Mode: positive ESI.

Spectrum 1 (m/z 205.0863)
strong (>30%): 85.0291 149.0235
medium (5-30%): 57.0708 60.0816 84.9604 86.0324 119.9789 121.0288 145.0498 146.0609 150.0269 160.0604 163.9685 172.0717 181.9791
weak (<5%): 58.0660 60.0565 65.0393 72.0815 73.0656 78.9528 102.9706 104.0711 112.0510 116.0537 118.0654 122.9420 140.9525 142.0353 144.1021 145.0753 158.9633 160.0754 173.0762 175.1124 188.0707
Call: Composition C12H13O3+; not identified further. Observed at 1.8 min.
Peak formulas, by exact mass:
- 57.0708 = C4H9+
- 85.0291 = C4H5O2+
- 121.0288 = C7H5O2+ (C5H8O lost)
- 149.0235 = C8H5O3+ (C4H8 lost)

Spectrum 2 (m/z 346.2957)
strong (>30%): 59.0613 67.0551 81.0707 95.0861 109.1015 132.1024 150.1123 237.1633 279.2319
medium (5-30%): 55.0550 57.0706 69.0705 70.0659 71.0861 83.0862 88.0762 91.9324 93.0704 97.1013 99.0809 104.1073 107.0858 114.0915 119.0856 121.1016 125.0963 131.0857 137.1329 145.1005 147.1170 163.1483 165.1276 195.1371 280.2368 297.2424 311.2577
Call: Composition C19H40NO4+; not identified further. Observed at 2.6 min.
Peak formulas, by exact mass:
- 55.0550 = C4H7+
- 57.0706 = C4H9+
- 67.0551 = C5H7+
- 69.0705 = C5H9+
- 71.0861 = C5H11+
- 81.0707 = C6H9+
- 83.0862 = C6H11+
- 93.0704 = C7H9+
- 95.0861 = C7H11+
- 97.1013 = C7H13+
- 99.0809 = C6H11O+
- 107.0858 = C8H11+
- 109.1015 = C8H13+
- 119.0856 = C9H11+
- 121.1016 = C9H13+
- 125.0963 = C8H13O+
- 131.0857 = C10H11+
- 137.1329 = C10H17+
- 147.1170 = C11H15+
- 150.1123 = C6H16NO3+
- 163.1483 = C12H19+
- 165.1276 = C11H17O+
- 279.2319 = C18H31O2+ (CH9NO2 lost)
- 297.2424 = C18H33O3+ (CH7NO lost)
- 311.2577 = C19H35O3+ (H2O + NH3 lost)

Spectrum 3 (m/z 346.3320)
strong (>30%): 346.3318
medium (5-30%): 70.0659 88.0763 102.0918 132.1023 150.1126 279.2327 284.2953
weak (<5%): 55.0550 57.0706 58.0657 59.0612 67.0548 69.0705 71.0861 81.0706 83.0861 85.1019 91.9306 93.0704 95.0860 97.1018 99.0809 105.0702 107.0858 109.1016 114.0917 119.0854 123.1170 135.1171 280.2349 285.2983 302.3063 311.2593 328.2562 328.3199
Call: Composition C20H44NO3+; not identified further. Observed at 2.8 min.
Peak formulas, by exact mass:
- 55.0550 = C4H7+
- 57.0706 = C4H9+
- 67.0548 = C5H7+
- 69.0705 = C5H9+
- 70.0659 = C4H8N+
- 71.0861 = C5H11+
- 81.0706 = C6H9+
- 85.1019 = C6H13+
- 88.0763 = C4H10NO+
- 93.0704 = C7H9+
- 95.0860 = C7H11+
- 99.0809 = C6H11O+
- 102.0918 = C5H12NO+
- 107.0858 = C8H11+
- 109.1016 = C8H13+
- 114.0917 = C6H12NO+
- 123.1170 = C9H15+
- 132.1023 = C6H14NO2+
- 135.1171 = C10H15+
- 150.1126 = C6H16NO3+
- 284.2953 = C18H38NO+ (C2H6O2 lost)
- 302.3063 = C18H40NO2+ (C2H4O lost)
- 346.3318 = C20H44NO3+ precursor

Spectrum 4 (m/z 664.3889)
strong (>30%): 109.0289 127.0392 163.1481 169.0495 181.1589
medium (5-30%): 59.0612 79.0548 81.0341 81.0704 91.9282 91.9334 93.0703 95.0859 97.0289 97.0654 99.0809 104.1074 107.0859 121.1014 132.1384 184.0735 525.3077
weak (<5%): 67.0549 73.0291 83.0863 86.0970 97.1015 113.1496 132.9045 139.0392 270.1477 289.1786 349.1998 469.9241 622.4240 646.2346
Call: C32H58NO13+; most likely C32H54O13 as [M+NH4]+. No structure assigned. Observed at 3.4 min.
Peak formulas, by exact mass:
- 67.0549 = C5H7+
- 73.0291 = C3H5O2+
- 79.0548 = C6H7+
- 81.0341 = C5H5O+
- 81.0704 = C6H9+
- 83.0863 = C6H11+
- 93.0703 = C7H9+
- 95.0859 = C7H11+
- 97.0289 = C5H5O2+
- 97.0654 = C6H9O+
- 99.0809 = C6H11O+
- 107.0859 = C8H11+
- 109.0289 = C6H5O2+
- 121.1014 = C9H13+
- 127.0392 = C6H7O3+
- 163.1481 = C12H19+
- 169.0495 = C8H9O4+
- 181.1589 = C12H21O+

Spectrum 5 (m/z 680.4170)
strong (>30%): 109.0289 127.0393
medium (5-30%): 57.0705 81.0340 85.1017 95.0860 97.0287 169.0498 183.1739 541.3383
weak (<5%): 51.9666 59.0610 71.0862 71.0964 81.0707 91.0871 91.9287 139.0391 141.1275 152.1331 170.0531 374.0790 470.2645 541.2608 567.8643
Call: C33H62NO13+; most likely C33H58O13 as [M+NH4]+. No structure assigned. Class: Saccharolipids. Observed at 4.4 min.
Structure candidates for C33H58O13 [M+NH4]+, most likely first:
- CCCCCCCCCCCC(=O)OC1C(OCC(O)C(O)CO)OC(COC(C)=O)C(OC(C)=O)C1OC(=O)CCCCCC (in silico), p=13%
- Ustilipid E1, CCCCCCCCCCCCCCCC(=O)OC1C(OC(C)=O)C(COC(C)=O)OC(OCC(O)C(O)CO)C1OC(=O)CC, p=3%
- other, p=84%
Peak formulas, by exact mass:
- 57.0705 = C4H9+
- 71.0862 = C5H11+
- 81.0340 = C5H5O+
- 81.0707 = C6H9+
- 85.1017 = C6H13+
- 95.0860 = C7H11+
- 97.0287 = C5H5O2+
- 109.0289 = C6H5O2+
- 127.0393 = C6H7O3+
- 139.0391 = C7H7O3+
- 169.0498 = C8H9O4+

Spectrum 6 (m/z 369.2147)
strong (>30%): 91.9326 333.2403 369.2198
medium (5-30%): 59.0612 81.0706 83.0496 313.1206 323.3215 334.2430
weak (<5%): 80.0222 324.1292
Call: C19H35ClNaO3+; most likely C19H35ClO3 as [M+Na]+. No structure assigned. Observed at 4.4 min.
Peak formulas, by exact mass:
- 81.0706 = C6H9+
- 83.0496 = C5H7O+
- 333.2403 = C19H34NaO3+ (HCl lost)
- 369.2198 = C19H35ClNaO3+ precursor

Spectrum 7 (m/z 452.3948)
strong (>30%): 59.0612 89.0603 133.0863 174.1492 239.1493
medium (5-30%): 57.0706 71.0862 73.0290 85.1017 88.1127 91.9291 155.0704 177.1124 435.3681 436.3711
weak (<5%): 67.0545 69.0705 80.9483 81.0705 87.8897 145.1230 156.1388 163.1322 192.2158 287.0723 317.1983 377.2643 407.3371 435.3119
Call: Composition C24H54NO6+; not identified further. Class: Organooxygen compounds. Observed at 5.1 min.
Peak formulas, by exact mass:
- 57.0706 = C4H9+
- 69.0705 = C5H9+
- 71.0862 = C5H11+
- 73.0290 = C3H5O2+
- 85.1017 = C6H13+
- 145.1230 = C8H17O2+
- 155.0704 = C8H11O3+
- 156.1388 = C9H18NO+
- 174.1492 = C9H20NO2+
- 239.1493 = C10H23O6+
- 435.3681 = C24H51O6+ (NH3 lost)

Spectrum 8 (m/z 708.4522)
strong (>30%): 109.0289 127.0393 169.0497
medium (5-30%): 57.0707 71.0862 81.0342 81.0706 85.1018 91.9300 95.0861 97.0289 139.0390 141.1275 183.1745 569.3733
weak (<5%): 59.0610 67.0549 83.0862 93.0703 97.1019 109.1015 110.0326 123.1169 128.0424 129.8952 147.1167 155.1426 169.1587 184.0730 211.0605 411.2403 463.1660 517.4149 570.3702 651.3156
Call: C35H66NO13+; most likely C35H62O13 as [M+NH4]+. No structure assigned. Class: Saccharolipids. Observed at 5.3 min.
Structure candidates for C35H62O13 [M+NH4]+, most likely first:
- CCCCCCCCCCCC(=O)OC1C(OCC(O)C(O)CO)OC(COC(C)=O)C(OC(C)=O)C1OC(=O)CCCCCCCC (in silico), p=17%
- other, p=83%
Peak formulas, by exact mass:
- 57.0707 = C4H9+
- 71.0862 = C5H11+
- 81.0342 = C5H5O+
- 81.0706 = C6H9+
- 85.1018 = C6H13+
- 95.0861 = C7H11+
- 97.0289 = C5H5O2+
- 109.0289 = C6H5O2+
- 109.1015 = C8H13+
- 127.0393 = C6H7O3+
- 139.0390 = C7H7O3+
- 141.1275 = C9H17O+
- 169.0497 = C8H9O4+
- 183.1745 = C12H23O+

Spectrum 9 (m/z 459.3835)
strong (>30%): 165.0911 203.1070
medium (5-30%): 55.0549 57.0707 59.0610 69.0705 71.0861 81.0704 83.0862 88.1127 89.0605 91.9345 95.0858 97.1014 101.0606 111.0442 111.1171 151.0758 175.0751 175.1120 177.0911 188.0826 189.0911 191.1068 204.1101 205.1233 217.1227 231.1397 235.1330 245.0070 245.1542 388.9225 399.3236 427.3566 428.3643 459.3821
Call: Composition C30H51O3+; not identified further. Observed at 8.9 min.
Peak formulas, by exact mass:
- 55.0549 = C4H7+
- 57.0707 = C4H9+
- 69.0705 = C5H9+
- 71.0861 = C5H11+
- 81.0704 = C6H9+
- 83.0862 = C6H11+
- 95.0858 = C7H11+
- 97.1014 = C7H13+
- 101.0606 = C5H9O2+
- 111.0442 = C6H7O2+
- 111.1171 = C8H15+
- 151.0758 = C9H11O2+
- 165.0911 = C10H13O2+
- 175.0751 = C11H11O2+
- 175.1120 = C12H15O+
- 177.0911 = C11H13O2+
- 189.0911 = C12H13O2+
- 191.1068 = C12H15O2+
- 203.1070 = C13H15O2+
- 205.1233 = C13H17O2+
- 217.1227 = C14H17O2+
- 231.1397 = C15H19O2+
- 235.1330 = C14H19O3+
- 245.1542 = C16H21O2+
- 427.3566 = C29H47O2+ (CH4O lost)
- 459.3821 = C30H51O3+ precursor

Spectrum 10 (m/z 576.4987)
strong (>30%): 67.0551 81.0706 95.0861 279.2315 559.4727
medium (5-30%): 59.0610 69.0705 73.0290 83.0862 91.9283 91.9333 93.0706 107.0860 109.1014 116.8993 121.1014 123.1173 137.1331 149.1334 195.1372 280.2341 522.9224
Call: C36H66NO4+; most likely C36H62O4 as [M+NH4]+. No structure assigned. Observed at 10.9 min.
Structure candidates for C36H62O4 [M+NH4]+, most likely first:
- CCCCCC=CCC=CCCCCCCCC(=O)OC(C=CC=CCCCCCCCC(=O)O)CCCCC, p=7%
- CCCCCC=CCC=CCCCCCCCC(=O)OC(CCCCCCC=CCC=CCCCCC)C(=O)O, p=6%
- other, p=87%
Peak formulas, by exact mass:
- 67.0551 = C5H7+
- 69.0705 = C5H9+
- 73.0290 = C3H5O2+
- 81.0706 = C6H9+
- 83.0862 = C6H11+
- 93.0706 = C7H9+
- 95.0861 = C7H11+
- 107.0860 = C8H11+
- 109.1014 = C8H13+
- 121.1014 = C9H13+
- 123.1173 = C9H15+
- 137.1331 = C10H17+
- 149.1334 = C11H17+
- 279.2315 = C18H31O2+
- 559.4727 = C36H63O4+ (NH3 lost)

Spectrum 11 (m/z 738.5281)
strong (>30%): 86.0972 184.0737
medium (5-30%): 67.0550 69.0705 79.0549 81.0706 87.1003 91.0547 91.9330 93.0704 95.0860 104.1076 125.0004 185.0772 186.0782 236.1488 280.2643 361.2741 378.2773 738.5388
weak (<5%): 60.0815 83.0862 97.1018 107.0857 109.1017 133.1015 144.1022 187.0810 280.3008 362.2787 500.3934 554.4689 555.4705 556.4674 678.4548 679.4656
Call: [M+H]+ of DGTS 35:8, C45H71NO7 (rule-based lipid annotation). Sum composition; the individual chains are not resolved. Observed at 13.0 min.
Peak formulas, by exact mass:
- 67.0550 = C5H7+
- 69.0705 = C5H9+
- 79.0549 = C6H7+
- 81.0706 = C6H9+
- 91.0547 = C7H7+
- 93.0704 = C7H9+
- 95.0860 = C7H11+
- 97.1018 = C7H13+
- 109.1017 = C8H13+
- 280.2643 = C18H34NO+
- 280.3008 = C19H38N+
- 361.2741 = C23H37O3+
- 378.2773 = C23H38O4+•
- 500.3934 = C35H50NO+
- 738.5388 = C45H72NO7+ precursor

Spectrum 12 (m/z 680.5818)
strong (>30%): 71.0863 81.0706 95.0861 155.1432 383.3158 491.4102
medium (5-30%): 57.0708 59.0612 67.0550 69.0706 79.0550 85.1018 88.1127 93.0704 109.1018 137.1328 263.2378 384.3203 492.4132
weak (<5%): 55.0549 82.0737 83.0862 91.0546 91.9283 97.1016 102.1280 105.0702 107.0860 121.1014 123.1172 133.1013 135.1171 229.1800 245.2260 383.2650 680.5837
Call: Lipid: TG 38:2 (C41H74O6, [M+NH4]+). Observed at 14.1 min.
Peak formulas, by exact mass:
- 57.0708 = C4H9+
- 67.0550 = C5H7+
- 69.0706 = C5H9+
- 71.0863 = C5H11+
- 79.0550 = C6H7+
- 81.0706 = C6H9+
- 83.0862 = C6H11+
- 85.1018 = C6H13+
- 88.1127 = C5H14N+
- 93.0704 = C7H9+
- 95.0861 = C7H11+
- 107.0860 = C8H11+
- 109.1018 = C8H13+
- 121.1014 = C9H13+
- 123.1172 = C9H15+
- 137.1328 = C10H17+
- 155.1432 = C10H19O+
- 229.1800 = C13H25O3+
- 263.2378 = C18H31O+
- 383.3158 = C23H43O4+
- 491.4102 = C31H55O4+
- 680.5837 = C41H78NO6+ precursor

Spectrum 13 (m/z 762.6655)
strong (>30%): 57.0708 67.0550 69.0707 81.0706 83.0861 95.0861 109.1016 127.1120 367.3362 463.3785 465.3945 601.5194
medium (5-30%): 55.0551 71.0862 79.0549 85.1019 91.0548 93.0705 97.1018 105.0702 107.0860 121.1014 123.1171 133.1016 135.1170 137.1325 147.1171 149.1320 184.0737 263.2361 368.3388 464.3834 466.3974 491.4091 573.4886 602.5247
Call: C47H88NO6+; most likely C47H84O6 as [M+NH4]+. No structure assigned. Class: Glycerolipids. Observed at 15.1 min.
Peak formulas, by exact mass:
- 55.0551 = C4H7+
- 57.0708 = C4H9+
- 67.0550 = C5H7+
- 69.0707 = C5H9+
- 71.0862 = C5H11+
- 79.0549 = C6H7+
- 81.0706 = C6H9+
- 83.0861 = C6H11+
- 85.1019 = C6H13+
- 91.0548 = C7H7+
- 93.0705 = C7H9+
- 95.0861 = C7H11+
- 97.1018 = C7H13+
- 105.0702 = C8H9+
- 107.0860 = C8H11+
- 109.1016 = C8H13+
- 121.1014 = C9H13+
- 123.1171 = C9H15+
- 127.1120 = C8H15O+
- 133.1016 = C10H13+
- 135.1170 = C10H15+
- 137.1325 = C10H17+
- 147.1171 = C11H15+
- 367.3362 = C27H43+
- 463.3785 = C29H51O4+
- 465.3945 = C29H53O4+
- 491.4091 = C31H55O4+
- 573.4886 = C37H65O4+
- 601.5194 = C39H69O4+

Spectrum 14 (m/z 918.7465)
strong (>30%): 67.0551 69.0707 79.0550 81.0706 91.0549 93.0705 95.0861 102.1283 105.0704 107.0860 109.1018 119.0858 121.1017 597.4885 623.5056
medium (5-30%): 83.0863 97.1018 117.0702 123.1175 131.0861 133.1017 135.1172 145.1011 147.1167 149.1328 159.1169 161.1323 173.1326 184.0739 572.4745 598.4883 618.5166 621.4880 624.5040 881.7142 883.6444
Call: Composition C59H100NO6+; not identified further. Class: Glycerolipids. Observed at 15.4 min.
Peak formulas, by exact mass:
- 67.0551 = C5H7+
- 69.0707 = C5H9+
- 79.0550 = C6H7+
- 81.0706 = C6H9+
- 83.0863 = C6H11+
- 91.0549 = C7H7+
- 93.0705 = C7H9+
- 95.0861 = C7H11+
- 97.1018 = C7H13+
- 105.0704 = C8H9+
- 107.0860 = C8H11+
- 109.1018 = C8H13+
- 117.0702 = C9H9+
- 119.0858 = C9H11+
- 121.1017 = C9H13+
- 123.1175 = C9H15+
- 131.0861 = C10H11+
- 133.1017 = C10H13+
- 135.1172 = C10H15+
- 145.1011 = C11H13+
- 147.1167 = C11H15+
- 149.1328 = C11H17+
- 159.1169 = C12H15+
- 161.1323 = C12H17+
- 173.1326 = C13H17+
- 597.4885 = C39H65O4+
- 598.4883 = C38H64NO4+
- 621.4880 = C41H65O4+
- 623.5056 = C41H67O4+
- 624.5040 = C40H66NO4+

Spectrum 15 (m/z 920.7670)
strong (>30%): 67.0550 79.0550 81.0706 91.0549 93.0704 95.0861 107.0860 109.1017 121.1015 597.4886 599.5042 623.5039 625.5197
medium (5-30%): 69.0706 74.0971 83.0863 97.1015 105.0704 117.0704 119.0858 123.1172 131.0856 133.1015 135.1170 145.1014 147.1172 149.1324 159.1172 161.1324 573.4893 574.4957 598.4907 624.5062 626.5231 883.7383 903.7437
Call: Composition C59H102NO6+; not identified further. Class: Glycerolipids. Observed at 15.7 min.
Peak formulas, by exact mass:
- 67.0550 = C5H7+
- 69.0706 = C5H9+
- 79.0550 = C6H7+
- 81.0706 = C6H9+
- 83.0863 = C6H11+
- 91.0549 = C7H7+
- 93.0704 = C7H9+
- 95.0861 = C7H11+
- 97.1015 = C7H13+
- 105.0704 = C8H9+
- 107.0860 = C8H11+
- 109.1017 = C8H13+
- 117.0704 = C9H9+
- 119.0858 = C9H11+
- 121.1015 = C9H13+
- 123.1172 = C9H15+
- 131.0856 = C10H11+
- 133.1015 = C10H13+
- 135.1170 = C10H15+
- 145.1014 = C11H13+
- 147.1172 = C11H15+
- 149.1324 = C11H17+
- 159.1172 = C12H15+
- 161.1324 = C12H17+
- 573.4893 = C37H65O4+
- 574.4957 = C37H66O4+•
- 597.4886 = C39H65O4+
- 599.5042 = C39H67O4+
- 623.5039 = C41H67O4+
- 625.5197 = C41H69O4+
- 903.7437 = C59H99O6+ (NH3 lost)

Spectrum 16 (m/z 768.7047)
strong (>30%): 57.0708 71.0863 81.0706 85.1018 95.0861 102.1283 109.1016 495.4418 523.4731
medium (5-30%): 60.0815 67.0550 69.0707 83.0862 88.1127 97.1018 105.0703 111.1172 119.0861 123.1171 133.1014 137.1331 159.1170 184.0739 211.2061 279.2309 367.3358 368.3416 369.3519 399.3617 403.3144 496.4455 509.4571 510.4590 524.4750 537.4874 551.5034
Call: Composition C47H94NO6+; not identified further. Class: Glycerolipids. Observed at 16.1 min.
Peak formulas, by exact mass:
- 57.0708 = C4H9+
- 67.0550 = C5H7+
- 69.0707 = C5H9+
- 71.0863 = C5H11+
- 81.0706 = C6H9+
- 83.0862 = C6H11+
- 85.1018 = C6H13+
- 95.0861 = C7H11+
- 97.1018 = C7H13+
- 105.0703 = C8H9+
- 109.1016 = C8H13+
- 111.1172 = C8H15+
- 119.0861 = C9H11+
- 123.1171 = C9H15+
- 133.1014 = C10H13+
- 137.1331 = C10H17+
- 159.1170 = C12H15+
- 211.2061 = C14H27O+
- 367.3358 = C27H43+
- 369.3519 = C27H45+
- 399.3617 = C28H47O+
- 495.4418 = C31H59O4+
- 509.4571 = C32H61O4+
- 523.4731 = C33H63O4+
- 537.4874 = C34H65O4+
- 551.5034 = C35H67O4+

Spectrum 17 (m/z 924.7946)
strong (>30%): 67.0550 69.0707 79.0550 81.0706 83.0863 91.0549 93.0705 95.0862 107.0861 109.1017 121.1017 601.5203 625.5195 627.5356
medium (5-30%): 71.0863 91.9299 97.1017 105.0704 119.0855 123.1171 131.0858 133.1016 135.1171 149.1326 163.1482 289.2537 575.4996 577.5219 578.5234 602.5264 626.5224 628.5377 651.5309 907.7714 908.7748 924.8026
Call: Best ion formula, uncertain: C59H106NO6+. Observed at 16.3 min.
Peak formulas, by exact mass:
- 67.0550 = C5H7+
- 69.0707 = C5H9+
- 71.0863 = C5H11+
- 79.0550 = C6H7+
- 81.0706 = C6H9+
- 83.0863 = C6H11+
- 91.0549 = C7H7+
- 93.0705 = C7H9+
- 95.0862 = C7H11+
- 97.1017 = C7H13+
- 105.0704 = C8H9+
- 107.0861 = C8H11+
- 109.1017 = C8H13+
- 119.0855 = C9H11+
- 121.1017 = C9H13+
- 123.1171 = C9H15+
- 131.0858 = C10H11+
- 133.1016 = C10H13+
- 135.1171 = C10H15+
- 149.1326 = C11H17+
- 163.1482 = C12H19+
- 289.2537 = C20H33O+
- 577.5219 = C37H69O4+
- 601.5203 = C39H69O4+
- 625.5195 = C41H69O4+
- 627.5356 = C41H71O4+
- 908.7748 = C58H102NO6+ (CH4 lost)
- 924.8026 = C59H106NO6+ precursor

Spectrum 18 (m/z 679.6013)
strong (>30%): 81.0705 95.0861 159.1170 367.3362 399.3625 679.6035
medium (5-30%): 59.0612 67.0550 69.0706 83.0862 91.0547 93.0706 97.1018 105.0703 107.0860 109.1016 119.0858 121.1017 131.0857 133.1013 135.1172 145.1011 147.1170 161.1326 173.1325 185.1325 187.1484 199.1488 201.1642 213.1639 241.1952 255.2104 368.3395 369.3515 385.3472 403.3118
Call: Composition C46H79O3+; not identified further. This ion alone may not settle the call. Observed at 16.7 min.
Peak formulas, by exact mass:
- 67.0550 = C5H7+
- 69.0706 = C5H9+
- 81.0705 = C6H9+
- 83.0862 = C6H11+
- 91.0547 = C7H7+
- 93.0706 = C7H9+
- 95.0861 = C7H11+
- 97.1018 = C7H13+
- 105.0703 = C8H9+
- 107.0860 = C8H11+
- 109.1016 = C8H13+
- 119.0858 = C9H11+
- 121.1017 = C9H13+
- 131.0857 = C10H11+
- 133.1013 = C10H13+
- 135.1172 = C10H15+
- 145.1011 = C11H13+
- 147.1170 = C11H15+
- 159.1170 = C12H15+
- 161.1326 = C12H17+
- 173.1325 = C13H17+
- 185.1325 = C14H17+
- 187.1484 = C14H19+
- 199.1488 = C15H19+
- 201.1642 = C15H21+
- 213.1639 = C16H21+
- 241.1952 = C18H25+
- 255.2104 = C19H27+
- 367.3362 = C27H43+
- 369.3515 = C27H45+
- 385.3472 = C27H45O+
- 399.3625 = C28H47O+
- 679.6035 = C46H79O3+ precursor

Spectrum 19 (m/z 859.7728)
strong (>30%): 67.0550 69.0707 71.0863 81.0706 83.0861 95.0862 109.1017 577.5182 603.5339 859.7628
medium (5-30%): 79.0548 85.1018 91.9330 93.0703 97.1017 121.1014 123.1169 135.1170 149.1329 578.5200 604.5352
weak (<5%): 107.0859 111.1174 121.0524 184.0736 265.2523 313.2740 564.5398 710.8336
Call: C55H103O6+; most likely C55H102O6 as [M+H]+. No structure assigned. Class: Glycerolipids. Observed at 16.8 min.
Peak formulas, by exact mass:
- 67.0550 = C5H7+
- 69.0707 = C5H9+
- 71.0863 = C5H11+
- 79.0548 = C6H7+
- 81.0706 = C6H9+
- 83.0861 = C6H11+
- 85.1018 = C6H13+
- 93.0703 = C7H9+
- 95.0862 = C7H11+
- 97.1017 = C7H13+
- 107.0859 = C8H11+
- 109.1017 = C8H13+
- 111.1174 = C8H15+
- 121.1014 = C9H13+
- 123.1169 = C9H15+
- 135.1170 = C10H15+
- 149.1329 = C11H17+
- 265.2523 = C18H33O+
- 313.2740 = C19H37O3+
- 577.5182 = C37H69O4+
- 603.5339 = C39H71O4+

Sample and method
Organism: Homo sapiens
MS platform: Q-Exactive
Preparation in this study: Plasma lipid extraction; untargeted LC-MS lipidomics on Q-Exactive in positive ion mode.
Clinical group: early-stage lung cancer
Method: positive mode LC-MS, Q-Exactive
Material: plasma
Study: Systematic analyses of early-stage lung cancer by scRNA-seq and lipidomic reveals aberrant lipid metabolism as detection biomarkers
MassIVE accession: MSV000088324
